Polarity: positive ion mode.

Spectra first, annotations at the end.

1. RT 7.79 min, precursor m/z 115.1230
55.055 [7.7][C4H7+]  56.050 [29.6][C3H6N+]  58.066 [21.3][C3H8N+]  59.037 [14.7]  59.061 [13.2][C2H7N2+]  60.045 [9.1]  67.029 [8.7]  70.065 [58.1][C4H8N+]  71.061 [18.0][C3H7N2+]  71.069 [7.3]  72.081 [100.0][C4H10N+]  73.076 [66.7][C3H9N2+]  74.060 [18.5]  74.097 [8.3][C4H12N+]  75.011 [9.4]  87.092 [11.6][C4H11N2+]  97.076 [66.0]  98.060 [15.8]  98.080 [8.3]  98.096 [30.6][C6H12N+]  99.092 [8.3][C5H11N2+]  115.123 [19.3][C6H15N2+ precursor]
2. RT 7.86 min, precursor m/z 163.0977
54.034 [40.5][C3H4N+]  68.050 [2.8]  80.037 [9.1]  81.045 [40.6][C4H5N2+]  82.053 [45.8]  83.060 [3.6]  95.060 [10.5][C5H7N2+]  97.076 [16.8][C5H9N2+]  107.060 [2.6]  120.056 [3.0]  121.063 [7.6]  121.076 [5.2][C7H9N2+]  122.071 [100.0][C6H8N3+]  123.075 [7.6]  123.079 [42.4][C6H9N3+•]  124.083 [3.1]  124.087 [5.5][C6H10N3+]  136.087 [44.3][C7H10N3+]  137.091 [3.1]  140.082 [10.0]  148.087 [3.0]  163.098 [83.3][C8H11N4+ precursor]
3. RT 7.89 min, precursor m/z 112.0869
54.034 [5.8][C3H4N+]  56.050 [4.9][C3H6N+]  58.066 [4.3][C3H8N+]  68.050 [10.4][C4H6N+]  69.045 [4.8][C3H5N2+]  70.065 [36.3][C4H8N+]  71.037 [1.6]  71.061 [21.8][C3H7N2+]  72.045 [1.7]  72.081 [5.6][C4H10N+]  81.045 [2.0][C4H5N2+]  82.065 [2.1]  83.060 [26.9][C4H7N2+]  84.081 [2.6]  85.076 [7.5][C4H9N2+]  89.002 [4.8]  94.065 [3.0]  95.060 [10.3][C5H7N2+]  96.081 [17.8]  97.076 [4.7]  110.071 [5.7]  112.087 [100.0][C5H10N3+ precursor]
4. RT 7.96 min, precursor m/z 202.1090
68.050 [2.5]  79.029 [10.2][C4H3N2+]  81.045 [3.1]  93.045 [8.6][C5H5N2+]  95.060 [3.3]  120.056 [20.0][C6H6N3+]  121.064 [5.6]  122.071 [3.2]  124.087 [3.4]  134.071 [4.3][C7H8N3+]  136.087 [3.6]  149.082 [2.9]  161.082 [100.0][C8H9N4+]  162.078 [2.1]  162.085 [7.0]  163.098 [3.4]  175.098 [2.9]  179.093 [13.3]  202.109 [30.2][C10H12N5+ precursor]
5. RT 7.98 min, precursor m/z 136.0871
54.034 [7.4][C3H4N+]  55.030 [3.7][C2H3N2+]  55.042 [11.0]  56.050 [11.2][C3H6N+]  68.050 [10.5][C4H6N+]  69.045 [5.1][C3H5N2+]  81.045 [4.1][C4H5N2+]  83.060 [3.2][C4H7N2+]  93.045 [11.7][C5H5N2+]  94.052 [7.1][C5H6N2+•]  95.060 [51.0][C5H7N2+]  96.056 [14.6][C4H6N3+]  96.068 [45.6]  97.076 [5.6][C5H9N2+]  108.056 [3.2][C5H6N3+]  108.068 [5.2][C6H8N2+•]  109.076 [46.6][C6H9N2+]  110.071 [3.3][C5H8N3+]  110.079 [3.1]  111.055 [13.4]  134.071 [12.0]  136.087 [100.0][C7H10N3+ precursor]
6. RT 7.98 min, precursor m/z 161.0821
54.034 [22.9][C3H4N+]  67.029 [4.4]  68.050 [11.7]  79.029 [20.1][C4H3N2+]  80.037 [40.6][C4H4N2+•]  81.045 [20.0][C4H5N2+]  82.053 [21.4]  93.045 [25.8][C5H5N2+]  95.060 [9.5][C5H7N2+]  96.044 [5.6]  97.076 [6.8]  119.060 [6.9][C7H7N2+]  120.056 [85.8][C6H6N3+]  121.063 [100.0][C6H7N3+•]  122.071 [48.5][C6H8N3+]  123.079 [24.7]  133.064 [7.0]  134.071 [14.2][C7H8N3+]  136.087 [22.2]  138.066 [19.6]  140.082 [4.8]  161.082 [89.5][C8H9N4+ precursor]
7. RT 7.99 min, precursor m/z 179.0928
68.050 [6.9][C4H6N+]  70.065 [6.0][C4H8N+]  81.045 [9.5][C4H5N2+]  95.060 [27.8][C5H7N2+]  96.056 [8.2][C4H6N3+]  97.076 [14.8][C5H9N2+]  109.076 [6.3][C6H9N2+]  110.071 [12.8][C5H8N3+]  111.092 [9.5][C6H11N2+]  112.087 [6.7][C5H10N3+]  116.972 [8.4]  120.056 [6.8][C6H6N3+]  122.071 [12.0][C6H8N3+]  124.087 [6.7][C6H10N3+]  136.087 [12.9][C7H10N3+]  137.082 [100.0][C6H9N4+]  138.086 [8.2]  138.103 [17.1]  139.098 [10.1]  161.082 [18.1][C8H9N4+]  162.103 [8.8]  179.093 [22.1][C8H11N4O+ precursor]
8. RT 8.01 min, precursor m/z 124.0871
54.034 [2.9][C3H4N+]  56.050 [2.3][C3H6N+]  66.034 [0.6]  68.050 [1.2][C4H6N+]  81.045 [19.8][C4H5N2+]  82.053 [29.0]  83.056 [3.7]  83.060 [22.8][C4H7N2+]  84.044 [0.8]  84.064 [1.0]  85.076 [0.9]  95.060 [1.3][C5H7N2+]  96.068 [0.7]  97.076 [1.5][C5H9N2+]  107.060 [3.9][C6H7N2+]  108.081 [0.7]  109.076 [0.7]  124.087 [100.0][C6H10N3+ precursor]
9. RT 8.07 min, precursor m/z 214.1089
81.045 [5.9][C4H5N2+]  91.029 [14.3][C5H3N2+]  92.037 [7.2]  97.076 [6.5][C5H9N2+]  107.060 [8.3][C6H7N2+]  122.071 [5.3][C6H8N3+]  132.056 [44.4][C7H6N3+]  133.064 [23.6][C7H7N3+•]  134.071 [19.9][C7H8N3+]  136.087 [6.2][C7H10N3+]  146.071 [8.0][C8H8N3+]  147.066 [5.4][C7H7N4+]  148.087 [5.2][C8H10N3+]  161.082 [7.7][C8H9N4+]  173.082 [61.8][C9H9N4+]  174.090 [100.0][C9H10N4+•]  175.098 [21.9][C9H11N4+]  176.106 [6.3]  187.098 [9.9][C10H11N4+]  188.106 [12.0][C10H12N4+•]  200.094 [6.6][C10H10N5+]  214.109 [34.4][C11H12N5+ precursor]
10. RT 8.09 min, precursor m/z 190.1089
66.034 [2.8]  67.029 [76.6][C3H3N2+]  68.033 [3.2]  80.050 [7.6][C5H6N+]  85.040 [5.4]  107.060 [15.7][C6H7N2+]  108.056 [5.2][C5H6N3+]  108.064 [2.9]  108.904 [2.4]  109.076 [3.6]  110.071 [3.8]  122.071 [2.3]  124.087 [5.4][C6H10N3+]  141.053 [2.7]  148.087 [14.5][C8H10N3+]  149.082 [100.0][C7H9N4+]  150.086 [7.7]  150.102 [3.5]  151.098 [2.9]  173.082 [3.0]  190.109 [9.2][C9H12N5+ precursor]
11. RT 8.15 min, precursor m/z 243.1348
69.006 [3.8]  90.976 [9.9]  97.076 [6.4][C5H9N2+]  107.097 [3.8]  107.967 [32.3]  120.056 [7.8][C6H6N3+]  121.101 [4.5]  134.071 [7.8][C7H8N3+]  135.067 [4.1][C6H7N4+]  137.045 [4.3]  148.159 [3.6]  161.082 [78.4][C8H9N4+]  162.085 [9.0]  175.034 [7.3]  177.114 [4.0]  179.093 [23.5]  202.109 [100.0][C10H12N5+]  203.113 [9.0]  220.119 [61.1]  221.123 [6.4]  226.179 [6.0]  243.135 [29.3][C12H15N6+ precursor]
12. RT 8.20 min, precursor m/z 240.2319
55.055 [16.7][C4H7+]  57.070 [11.7][C4H9+]  60.045 [25.7][C2H6NO+]  69.070 [54.2][C5H9+]  71.086 [9.2][C5H11+]  83.086 [26.9][C6H11+]  85.101 [5.8][C6H13+]  97.101 [35.8][C7H13+]  100.112 [8.4][C6H14N+]  111.117 [24.0][C8H15+]  125.132 [7.2][C9H17+]  159.067 [13.1]  161.082 [4.9]  166.827 [4.1]  181.195 [6.5][C13H25+]  190.176 [4.3]  198.222 [67.8][C13H28N+]  199.086 [4.6]  199.225 [9.8]  200.093 [23.9]  201.101 [10.7]  240.232 [100.0][C15H30NO+ precursor]
13. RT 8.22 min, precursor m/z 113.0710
54.034 [4.3][C3H4N+]  55.055 [1.8][C4H7+]  56.050 [4.5][C3H6N+]  58.066 [4.7][C3H8N+]  59.061 [5.6][C2H7N2+]  60.045 [2.2][C2H6NO+]  68.050 [3.8][C4H6N+]  69.045 [39.3][C3H5N2+]  70.065 [31.5][C4H8N+]  71.061 [14.1][C3H7N2+]  72.045 [1.5]  72.081 [7.4]  73.076 [1.1]  79.054 [1.3]  81.045 [1.1]  83.060 [22.6][C4H7N2+]  84.064 [1.0]  85.076 [4.6][C4H9N2+]  95.060 [7.7][C5H7N2+]  96.081 [14.9]  97.076 [11.6]  113.071 [100.0][C5H9N2O+ precursor]
14. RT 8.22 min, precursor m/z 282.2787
50.910 [1.6]  55.055 [5.9][C4H7+]  57.070 [10.4][C4H9+]  60.045 [17.8][C2H6NO+]  61.970 [1.8]  69.070 [22.4][C5H9+]  71.086 [13.0][C5H11+]  73.911 [1.9]  79.901 [2.2]  83.086 [25.8][C6H11+]  85.101 [7.3][C6H13+]  89.060 [5.4]  97.101 [21.5][C7H13+]  101.060 [2.0]  111.117 [8.2][C8H15+]  125.133 [6.1][C9H17+]  133.086 [2.3]  174.175 [2.0]  240.268 [26.5][C16H34N+]  241.272 [4.0]  248.772 [2.4]  282.279 [100.0][C18H36NO+ precursor]
15. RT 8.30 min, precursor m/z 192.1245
58.066 [15.9][C3H8N+]  67.029 [9.1][C3H3N2+]  68.050 [13.9][C4H6N+]  74.878 [8.9]  91.889 [9.1]  110.071 [16.1][C5H8N3+]  115.845 [8.4]  119.049 [16.8]  124.087 [30.2][C6H10N3+]  125.082 [32.6][C5H9N4+]  126.067 [15.6]  133.076 [9.8][C8H9N2+]  135.044 [40.0]  138.966 [8.1]  149.082 [100.0][C7H9N4+]  150.103 [16.3][C8H12N3+]  151.098 [35.2][C7H11N4+]  152.082 [12.9]  156.035 [10.5]  176.082 [22.6]  188.819 [10.3]  192.125 [81.4][C9H14N5+ precursor]
16. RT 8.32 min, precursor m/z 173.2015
58.065 [3.5]  65.026 [2.2]  72.081 [10.1][C4H10N+]  86.096 [8.4][C5H12N+]  92.037 [12.6]  95.086 [2.2]  100.112 [100.0][C6H14N+]  101.115 [10.1]  111.056 [2.7]  113.899 [2.2]  128.143 [51.7][C8H18N+]  129.147 [4.5]  133.064 [8.9]  133.930 [6.2]  142.038 [3.4]  150.014 [2.2]  151.941 [7.4]  173.201 [10.5][C10H25N2+ precursor]

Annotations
1 (115.1230): Likely formula C6H14N2 ([M+H]+, ion C6H15N2+).
2 (163.0977): Ion formula C8H11N4+; adduct and structure open. (p = 1.00)
3 (112.0869): Ion formula C5H10N3+; adduct and structure open.
4 (202.1090): Ion formula C10H12N5+; adduct and structure open.
5 (136.0871): Ion formula C7H10N3+; adduct and structure open.
6 (161.0821): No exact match. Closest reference: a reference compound, CCc1noc(C2CN=CNC2)n1 ([M+H-H2O]+ 163.0978), shifted by -2.0157 (-H2). That gives C8H9N4+. Treat the relationship as a lead only. May be an in-source fragment of 4.
7 (179.0928): Ion formula C8H11N4O+; adduct and structure open. (p = 0.96)
8 (124.0871): Ion formula C6H10N3+; adduct and structure open.
9 (214.1089): Ion formula C11H12N5+; adduct and structure open.
10 (190.1089): Ion formula C9H12N5+; adduct and structure open. (p = 0.99)
11 (243.1348): Ion formula C12H15N6+; adduct and structure open. This ion alone may not settle the call. (p = 0.95)
12 (240.2319): Ion formula C15H30NO+; adduct and structure open.
13 (113.0710): Ion formula C5H9N2O+; adduct and structure open. (p = 1.00)
14 (282.2787): Ion formula C18H36NO+; adduct and structure open.
Candidates, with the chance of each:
- 44% N-[(E)-hexadec-2-enyl]acetamide, CCCCCCCCCCCCCC=CCNC(C)=O as [M+H]+
- 8% N-[(2S,3R)-3-hydroxyhexadecan-2-yl]acetamide, CCCCCCCCCCCCCC(O)C(C)NC(C)=O as [M+H-H2O]+
- 48% something else
15 (192.1245): Ion formula C9H14N5+; adduct and structure open. (p = 0.94)
16 (173.2015): Likely formula C10H24N2 ([M+H]+, ion C10H25N2+). (p = 0.97)
